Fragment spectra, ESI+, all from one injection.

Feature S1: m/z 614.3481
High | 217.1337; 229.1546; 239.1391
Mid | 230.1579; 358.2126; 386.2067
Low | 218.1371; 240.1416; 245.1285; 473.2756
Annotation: Fragments: 229.1546 C11H21N2O3+, 217.1337 C13H17N2O+. Likely formula C32H47N5O7 ([M+H]+, ion C32H48N5O7+). Elutes at 428 s.

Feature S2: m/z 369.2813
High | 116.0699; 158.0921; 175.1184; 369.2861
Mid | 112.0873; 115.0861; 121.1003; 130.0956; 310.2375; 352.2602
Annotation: Peaks explained: 310.2375 C18H32NO3+, 175.1184 C6H15N4O2+, 158.0921 C6H12N3O2+, 116.0699 C5H10NO2+. Likely formula C19H36N4O3 ([M+H]+, ion C19H37N4O3+). Likely class: Carboxylic acids and derivatives. Elutes at 473 s.

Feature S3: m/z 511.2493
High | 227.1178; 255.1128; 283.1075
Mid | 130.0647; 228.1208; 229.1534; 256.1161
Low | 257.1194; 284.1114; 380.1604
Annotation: Fragment formulas: 283.1075 C16H15N2O3+, 229.1534 C11H21N2O3+, 227.1178 C14H15N2O+, 130.0647 C9H8N+. Likely formula C27H34N4O6 ([M+H]+, ion C27H35N4O6+). Elutes at 399 s.

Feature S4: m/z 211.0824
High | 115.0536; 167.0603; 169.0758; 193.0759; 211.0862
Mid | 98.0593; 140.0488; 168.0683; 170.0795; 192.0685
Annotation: Fragments: 193.0759 C13H9N2+, 169.0758 C11H9N2+, 167.0603 C11H7N2+, 140.0488 C10H6N+, 115.0536 C9H7+. 1-acetyl beta carboline, CC(=O)c1nccc2c1[nH]c1ccccc12; C13H10N2O, [M+H]+. No standard was run. Likely class: Harmala alkaloids. Elutes at 436 s.
Chance of each structure for C13H10N2O [M+H]+: 1-acetyl beta carboline, CC(=O)c1nccc2c1[nH]c1ccccc12 0.93; other 0.07

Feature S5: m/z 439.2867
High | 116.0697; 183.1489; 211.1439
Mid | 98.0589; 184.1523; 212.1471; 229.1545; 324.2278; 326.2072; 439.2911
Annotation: Likely formula C22H38N4O5 ([M+H]+, ion C22H39N4O5+). Elutes at 310 s.
Chance of each structure for C22H38N4O5 [M+H]+: CC(C)CC(N)C(=O)N1CCCC1C(=O)NC(CC(C)C)C(=O)N1CCCC1C(=O)O (in silico) 0.07; CCC(C)C(N)C(=O)N1CCCC1C(=O)NC(CC(C)C)C(=O)N1CCCC1C(=O)O (in silico) 0.04; CCC(C)C(NC(=O)C1CCCN1C(=O)C(N)CC(C)C)C(=O)N1CCCC1C(=O)O (in silico) 0.03; other 0.86

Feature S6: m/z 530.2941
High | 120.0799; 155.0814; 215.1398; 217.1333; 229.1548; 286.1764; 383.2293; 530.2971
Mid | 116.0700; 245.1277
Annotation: Peaks explained: 245.1277 C14H17N2O2+, 217.1333 C13H17N2O+, 155.0814 C7H11N2O2+, 116.0700 C5H10NO2+. Likely formula C27H39N5O6 ([M+H]+, ion C27H40N5O6+). Likely class: Polypeptides. Elutes at 325 s.
Chance of each structure for C27H39N5O6 [M+H]+: CCC(C)C(NC(=O)C1CCCN1C(=O)CNC(=O)C1CCCN1C(=O)C(N)Cc1ccccc1)C(=O)O 0.30; CC(C)CC(NC(=O)C1CCCN1C(=O)CNC(=O)C1CCCN1C(=O)C(N)Cc1ccccc1)C(=O)O (in silico) 0.07; other 0.63

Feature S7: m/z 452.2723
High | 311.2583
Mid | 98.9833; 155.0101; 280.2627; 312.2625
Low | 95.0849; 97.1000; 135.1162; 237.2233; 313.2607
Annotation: Peaks explained: 311.2583 C19H35O3+, 280.2627 C18H34NO+, 98.9833 H4O4P+. Lipid: LPE 16:1 (C21H42NO7P, [M+H]+). Double-bond position and branching are not determined. Elutes at 589 s.

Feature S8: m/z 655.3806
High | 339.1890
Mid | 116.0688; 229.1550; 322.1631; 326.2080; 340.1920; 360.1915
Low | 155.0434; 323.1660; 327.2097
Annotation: Not annotated. Elutes at 425 s.

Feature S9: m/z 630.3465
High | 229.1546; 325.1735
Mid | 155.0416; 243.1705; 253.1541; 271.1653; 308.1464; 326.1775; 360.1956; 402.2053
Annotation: Not annotated. Elutes at 383 s.

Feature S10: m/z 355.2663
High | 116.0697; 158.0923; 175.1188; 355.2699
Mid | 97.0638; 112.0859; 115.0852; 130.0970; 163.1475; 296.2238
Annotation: Main product ions: 175.1188 C6H15N4O2+, 158.0923 C6H12N3O2+, 116.0697 C5H10NO2+. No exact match. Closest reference: FA 14:1 amide of arginine ([M+H]+ 383.3017), shifted by -28.0313 (-C2H4). Likely C18H34N4O3, observed as [M+H]+. Reads as C2H4 fewer (chain two carbons shorter). The formula is firmer than the structure. Elutes at 451 s.

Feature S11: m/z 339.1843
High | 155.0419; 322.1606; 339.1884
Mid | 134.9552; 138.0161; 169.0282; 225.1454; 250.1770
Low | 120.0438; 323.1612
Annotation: Fragments: 322.1606 C15H25NNaO5+, 155.0419 C4H8N2NaO3+, 120.0438 C7H6NO+. Likely formula C15H28N2O5 ([M+Na]+, ion C15H28N2NaO5+). Elutes at 420 s.
Chance of each structure for C15H28N2O5 [M+Na]+: 3-hydroxyundecanoyl asparagine, CCCCCCCCC(O)CC(=O)NC(CC(N)=O)C(=O)O (in silico) 0.19; other 0.81

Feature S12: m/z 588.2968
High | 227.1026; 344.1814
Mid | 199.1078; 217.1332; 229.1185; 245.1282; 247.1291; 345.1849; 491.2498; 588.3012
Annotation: Peaks explained: 491.2498 C24H35N4O7+, 217.1332 C13H17N2O+, 199.1078 C9H15N2O3+. Likely formula C29H41N5O8 ([M+H]+, ion C29H42N5O8+). Elutes at 307 s.
Chance of each structure for C29H41N5O8 [M+H]+: CC(C)C(NC(=O)C(CCC(=O)O)NC(=O)C1CCCN1C(=O)C(Cc1ccccc1)NC(=O)C1CCCN1)C(=O)O (in silico) 0.18; CC(C)C(NC(=O)C(CCC(=O)O)NC(=O)C1CCCN1C(=O)C1CCCN1C(=O)C(N)Cc1ccccc1)C(=O)O (in silico) 0.03; other 0.79

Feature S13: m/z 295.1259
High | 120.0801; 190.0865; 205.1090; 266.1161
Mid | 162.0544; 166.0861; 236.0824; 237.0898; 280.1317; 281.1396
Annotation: Fragment formulas: 190.0865 C11H12NO2+, 166.0861 C9H12NO2+, 162.0544 C9H8NO2+. Likely formula C14H18N2O5 ([M+H]+, ion C14H19N2O5+). Elutes at 529 s.

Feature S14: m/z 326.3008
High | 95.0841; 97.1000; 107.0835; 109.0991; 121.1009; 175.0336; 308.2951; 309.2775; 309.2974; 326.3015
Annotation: The ion is C20H40NO2+. Elutes at 732 s.

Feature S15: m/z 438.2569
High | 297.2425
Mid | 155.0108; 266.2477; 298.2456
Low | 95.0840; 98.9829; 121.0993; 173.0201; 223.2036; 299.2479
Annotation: Fragments: 297.2425 C18H33O3+, 266.2477 C17H32NO+. Fragments are those of a lysophosphatidylethanolamine. Mass fits LPE 15:1, C20H40NO7P, as [M+H]+. The chain is known only by its carbons and double bonds. Elutes at 556 s.

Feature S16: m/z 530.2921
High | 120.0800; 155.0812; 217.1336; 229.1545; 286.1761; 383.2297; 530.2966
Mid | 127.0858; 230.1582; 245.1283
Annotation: Fragment formulas: 229.1545 C11H21N2O3+, 217.1336 C13H17N2O+, 155.0812 C7H11N2O2+, 127.0858 C6H11N2O+. Likely formula C27H39N5O6 ([M+H]+, ion C27H40N5O6+). Elutes at 312 s.
Chance of each structure for C27H39N5O6 [M+H]+: CCC(C)C(NC(=O)C1CCCN1C(=O)CNC(=O)C1CCCN1C(=O)C(N)Cc1ccccc1)C(=O)O 0.30; CC(C)CC(NC(=O)C1CCCN1C(=O)CNC(=O)C1CCCN1C(=O)C(N)Cc1ccccc1)C(=O)O (in silico) 0.07; other 0.63

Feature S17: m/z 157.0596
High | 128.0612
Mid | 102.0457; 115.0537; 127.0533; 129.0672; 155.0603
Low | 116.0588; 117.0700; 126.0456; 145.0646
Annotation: Unknown. Elutes at 442 s.

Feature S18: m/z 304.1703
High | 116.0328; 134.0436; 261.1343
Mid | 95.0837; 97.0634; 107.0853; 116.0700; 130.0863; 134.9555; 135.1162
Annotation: Peaks explained: 134.0436 C4H8NO4+, 116.0328 C4H6NO3+. Likely formula C14H25NO6 ([M+H]+, ion C14H26NO6+). Elutes at 408 s.
Chance of each structure for C14H25NO6 [M+H]+: 3-hydroxydecanoyl aspartic acid, CCCCCCCC(O)CC(=O)NC(CC(=O)O)C(=O)O (in silico) 0.15; other 0.85

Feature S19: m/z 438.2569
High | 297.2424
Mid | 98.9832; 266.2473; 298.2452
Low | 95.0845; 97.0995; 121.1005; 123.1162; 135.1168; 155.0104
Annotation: Lipid: LPE 15:1 (C20H40NO7P, [M+H]+). Elutes at 556 s.

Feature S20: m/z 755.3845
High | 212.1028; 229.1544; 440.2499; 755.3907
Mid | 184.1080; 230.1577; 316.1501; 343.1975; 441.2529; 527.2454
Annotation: Assigned ions: 229.1544 C11H21N2O3+, 212.1028 C9H14N3O3+. Likely formula C33H54N8O12 ([M+H]+, ion C33H55N8O12+). Elutes at 297 s.

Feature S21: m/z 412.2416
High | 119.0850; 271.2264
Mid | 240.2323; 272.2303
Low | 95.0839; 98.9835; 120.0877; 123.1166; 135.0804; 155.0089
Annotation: Peaks explained: 271.2264 C16H31O3+, 240.2323 C15H30NO+, 155.0089 C3H8O5P+, 119.0850 C9H11+. LPE 13:0, C18H38NO7P, [M+H]+; lysophosphatidylethanolamine by its class-specific fragments. The spectrum gives chain length, not branching or attachment site. Elutes at 534 s.

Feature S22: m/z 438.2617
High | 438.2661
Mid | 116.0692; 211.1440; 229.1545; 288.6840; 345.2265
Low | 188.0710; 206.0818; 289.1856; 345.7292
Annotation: Not annotated. Elutes at 378 s.

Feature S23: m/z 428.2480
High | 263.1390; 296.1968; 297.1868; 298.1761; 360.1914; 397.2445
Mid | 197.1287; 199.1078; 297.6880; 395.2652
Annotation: No annotation. Elutes at 358 s.

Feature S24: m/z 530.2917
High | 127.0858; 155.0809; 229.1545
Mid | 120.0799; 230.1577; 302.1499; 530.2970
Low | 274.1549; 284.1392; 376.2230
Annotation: Peaks explained: 302.1499 C16H20N3O3+, 229.1545 C11H21N2O3+, 155.0809 C7H11N2O2+, 127.0858 C6H11N2O+. Likely formula C27H39N5O6 ([M+H]+, ion C27H40N5O6+). Elutes at 332 s.
Chance of each structure for C27H39N5O6 [M+H]+: CCC(C)C(NC(=O)C1CCCN1C(=O)C(Cc1ccccc1)NC(=O)C1CCCN1C(=O)CN)C(=O)O 0.49; CC(C)CC(NC(=O)C1CCCN1C(=O)C(Cc1ccccc1)NC(=O)C1CCCN1C(=O)CN)C(=O)O 0.21; other 0.30

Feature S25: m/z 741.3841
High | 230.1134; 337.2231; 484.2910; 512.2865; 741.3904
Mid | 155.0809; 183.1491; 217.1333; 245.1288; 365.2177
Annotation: Peaks explained: 217.1333 C13H17N2O+, 183.1491 C10H19N2O+, 155.0809 C7H11N2O2+. Likely formula C36H52N8O9 ([M+H]+, ion C36H53N8O9+). Elutes at 306 s.
Chance of each structure for C36H52N8O9 [M+H]+: CCC(C)C(NC(=O)C1CCCN1C(=O)CNC(=O)C1CCCN1C(=O)C(N)Cc1ccccc1)C(=O)N1CCCC1C(=O)NC(CC(N)=O)C(=O)O 0.48; other 0.52

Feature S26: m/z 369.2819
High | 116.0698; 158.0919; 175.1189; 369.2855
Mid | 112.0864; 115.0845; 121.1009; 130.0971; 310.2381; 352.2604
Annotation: Fragment formulas: 175.1189 C6H15N4O2+, 158.0919 C6H12N3O2+, 116.0698 C5H10NO2+. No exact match. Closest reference: FA 14:1 amide of arginine ([M+H]+ 383.3017), shifted by -14.0157 (-CH2). Likely C19H36N4O3, observed as [M+H]+. Probably one CH2 fewer (demethylated form or lower homolog); the site is not known. The link is tentative. Elutes at 474 s.

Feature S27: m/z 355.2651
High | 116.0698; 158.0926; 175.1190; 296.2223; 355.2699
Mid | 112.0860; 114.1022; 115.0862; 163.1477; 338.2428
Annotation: Peaks explained: 175.1190 C6H15N4O2+, 158.0926 C6H12N3O2+, 116.0698 C5H10NO2+. Likely formula C18H34N4O3 ([M+H]+, ion C18H35N4O3+). Likely class: Carboxylic acids and derivatives. Elutes at 450 s.

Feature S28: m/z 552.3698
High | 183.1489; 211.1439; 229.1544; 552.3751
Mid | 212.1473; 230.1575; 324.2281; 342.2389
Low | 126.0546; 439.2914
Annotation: Assigned ions: 229.1544 C11H21N2O3+, 211.1439 C11H19N2O2+, 183.1489 C10H19N2O+. Likely formula C28H49N5O6 ([M+H]+, ion C28H50N5O6+). Elutes at 363 s.
Chance of each structure for C28H49N5O6 [M+H]+: CC(C)CC(N)C(=O)N1CCCC1C(=O)NC(CC(C)C)C(=O)N1CCCC1C(=O)NC(CC(C)C)C(=O)O 0.33; CCC(C)C(N)C(=O)N1CCCC1C(=O)NC(C(=O)N1CCCC1C(=O)NC(C(=O)O)C(C)CC)C(C)CC (in silico) 0.10; other 0.57

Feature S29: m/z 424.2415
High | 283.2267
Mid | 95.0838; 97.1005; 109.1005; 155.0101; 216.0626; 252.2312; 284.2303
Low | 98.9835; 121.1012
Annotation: Fragments: 283.2267 C17H31O3+, 252.2312 C16H30NO+. Lipid: LPE 14:1 (C19H38NO7P, [M+H]+). Elutes at 532 s.

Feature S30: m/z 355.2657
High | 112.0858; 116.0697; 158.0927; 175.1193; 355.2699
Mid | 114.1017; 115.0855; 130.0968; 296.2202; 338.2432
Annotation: Assigned ions: 296.2202 C17H30NO3+, 116.0697 C5H10NO2+, 115.0855 C5H11N2O+, 112.0858 C5H10N3+. Likely formula C18H34N4O3 ([M+H]+, ion C18H35N4O3+). Elutes at 449 s.

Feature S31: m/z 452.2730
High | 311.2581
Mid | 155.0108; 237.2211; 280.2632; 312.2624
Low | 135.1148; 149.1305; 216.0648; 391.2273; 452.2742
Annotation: Assigned ions: 311.2581 C19H35O3+, 280.2632 C18H34NO+, 237.2211 C16H29O+. Lipid: LPE 16:1 (C21H42NO7P, [M+H]+). Elutes at 590 s.

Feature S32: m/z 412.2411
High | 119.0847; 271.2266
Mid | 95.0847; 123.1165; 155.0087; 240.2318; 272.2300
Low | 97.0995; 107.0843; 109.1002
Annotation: Assigned ions: 271.2266 C16H31O3+, 240.2318 C15H30NO+, 119.0847 C9H11+. [M+H]+ of LPE 13:0, C18H38NO7P (rule-based lipid annotation). Branching and the place of the chain on the backbone are not determined. Elutes at 533 s.

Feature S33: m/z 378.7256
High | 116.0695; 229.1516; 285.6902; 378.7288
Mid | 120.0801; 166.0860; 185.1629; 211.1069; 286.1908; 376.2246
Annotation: No annotation. Elutes at 350 s.

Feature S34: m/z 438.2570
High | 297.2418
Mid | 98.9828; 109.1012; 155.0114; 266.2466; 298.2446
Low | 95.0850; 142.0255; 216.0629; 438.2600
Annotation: Fragments: 297.2418 C18H33O3+, 266.2466 C17H32NO+, 109.1012 C8H13+, 98.9828 H4O4P+, 95.0850 C7H11+. [M+H]+ of LPE 15:1, C20H40NO7P (rule-based lipid annotation). Elutes at 555 s.

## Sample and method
Sample origin: Photorhabdus or Xenorhabdus
MS platform: impact
Preparation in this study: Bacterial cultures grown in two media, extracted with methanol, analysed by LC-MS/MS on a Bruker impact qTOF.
Method: Bruker impact qTOF LC-MS/MS
Material: bacterial culture extract
Extract: methanol
Dataset: PhotoXeno Thai screen
